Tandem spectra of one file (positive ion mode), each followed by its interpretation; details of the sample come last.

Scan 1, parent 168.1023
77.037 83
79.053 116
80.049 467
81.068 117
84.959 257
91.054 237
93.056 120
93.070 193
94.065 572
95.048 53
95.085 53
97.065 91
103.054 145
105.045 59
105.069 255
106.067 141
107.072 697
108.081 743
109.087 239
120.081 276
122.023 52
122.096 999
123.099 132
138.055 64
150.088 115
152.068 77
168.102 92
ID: The ion is C9H14NO2+. Possibly formed in the source. Confidence 1.00. RT 103 s.
Peak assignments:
- 80.049 = C5H6N+ loss of C4H8O2
- 91.054 = C7H7+ loss of C2H7NO2
- 93.056 = C6H7N+•
- 93.070 = C7H9+ loss of C2H5NO2
- 94.065 = C6H8N+ loss of C3H6O2
- 95.048 = C6H7O+ loss of C3H7NO
- 95.085 = C7H11+ loss of C2H3NO2
- 97.065 = C6H9O+ loss of C3H5NO
- 103.054 = C8H7+ loss of CH7NO2
- 105.069 = C8H9+ loss of CH5NO2
- 107.072 = C7H9N+•
- 108.081 = C7H10N+ loss of C2H4O2
- 120.081 = C8H10N+ loss of CH4O2
- 122.096 = C8H12N+ loss of CH2O2
- 138.055 = C7H8NO2+ loss of C2H6
- 168.102 = C9H14NO2+ precursor

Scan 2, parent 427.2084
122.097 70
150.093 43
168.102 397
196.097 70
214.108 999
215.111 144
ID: The ion is C20H31N2O8+. Confidence 1.00. RT 106 s.
Peak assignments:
- 122.097 = C8H12N+
- 168.102 = C9H14NO2+
- 196.097 = C10H14NO3+
- 214.108 = C10H16NO4+

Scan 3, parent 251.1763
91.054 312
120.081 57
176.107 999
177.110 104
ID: Ion C14H23N2O2+, likely [M+H]+ of C14H22N2O2; structure open. Confidence 0.99. RT 195 s.
Peak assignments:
- 91.054 = C7H7+
- 120.081 = C8H10N+
- 176.107 = C11H14NO+ loss of C3H9NO

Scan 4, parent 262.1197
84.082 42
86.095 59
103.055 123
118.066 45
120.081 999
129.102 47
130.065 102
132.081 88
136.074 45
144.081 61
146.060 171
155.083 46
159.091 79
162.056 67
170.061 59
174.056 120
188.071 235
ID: Ion C13H16N3O3+, likely [M+H]+ of C13H15N3O3; structure open. Confidence 0.94. RT 207 s.
Candidates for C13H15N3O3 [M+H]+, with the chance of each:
- Glycyl-tryptophan, NCC(=O)NC(Cc1c[nH]c2ccccc12)C(=O)O, p=36%
- something else, p=64%
Peak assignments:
- 86.095 = C5H12N+
- 103.055 = C8H7+
- 118.066 = C8H8N+
- 120.081 = C8H10N+
- 130.065 = C9H8N+
- 132.081 = C9H10N+
- 144.081 = C10H10N+
- 146.060 = C9H8NO+
- 159.091 = C10H11N2+
- 174.056 = C10H8NO2+ loss of C3H8N2O
- 188.071 = C11H10NO2+ loss of C2H6N2O

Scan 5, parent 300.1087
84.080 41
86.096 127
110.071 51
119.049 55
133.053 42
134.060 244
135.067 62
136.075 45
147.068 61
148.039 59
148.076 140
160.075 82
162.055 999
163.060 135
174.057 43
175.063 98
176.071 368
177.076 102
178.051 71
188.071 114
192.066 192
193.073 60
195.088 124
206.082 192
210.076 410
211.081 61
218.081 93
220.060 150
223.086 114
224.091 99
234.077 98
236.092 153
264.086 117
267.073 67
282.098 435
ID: Ion C13H18NO7+, likely [M+H]+ of C13H17NO7; structure open. Confidence 0.84. RT 208 s.
Peak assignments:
- 84.080 = C5H10N+
- 86.096 = C5H12N+
- 119.049 = C8H7O+
- 134.060 = C8H8NO+
- 136.075 = C8H10NO+
- 148.039 = C8H6NO2+
- 148.076 = C9H10NO+
- 160.075 = C10H10NO+
- 162.055 = C9H8NO2+
- 176.071 = C10H10NO2+
- 188.071 = C11H10NO2+
- 192.066 = C10H10NO3+
- 210.076 = C10H12NO4+ loss of C3H6O3
- 218.081 = C12H12NO3+ loss of CH6O4
- 220.060 = C11H10NO4+ loss of C2H8O3
- 224.091 = C11H14NO4+ loss of C2H4O3
- 236.092 = C12H14NO4+ loss of CH2O2 + H2O
- 264.086 = C13H14NO5+ loss of 2 H2O
- 282.098 = C13H16NO6+ loss of H2O

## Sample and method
Organism: Kyphosus cinerascens
Acquired on: maXis
Study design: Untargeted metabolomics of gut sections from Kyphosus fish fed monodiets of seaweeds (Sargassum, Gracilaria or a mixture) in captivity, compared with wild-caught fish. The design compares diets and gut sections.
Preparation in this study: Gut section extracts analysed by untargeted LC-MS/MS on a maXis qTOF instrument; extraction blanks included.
Setting: wild-caught
Material: hindgut
Treatment: wild diet
Data set: Kyphosid gut samples from Kona monodiet trials Feb 2020
Keywords: fish, seaweed, digestion, metabolomics
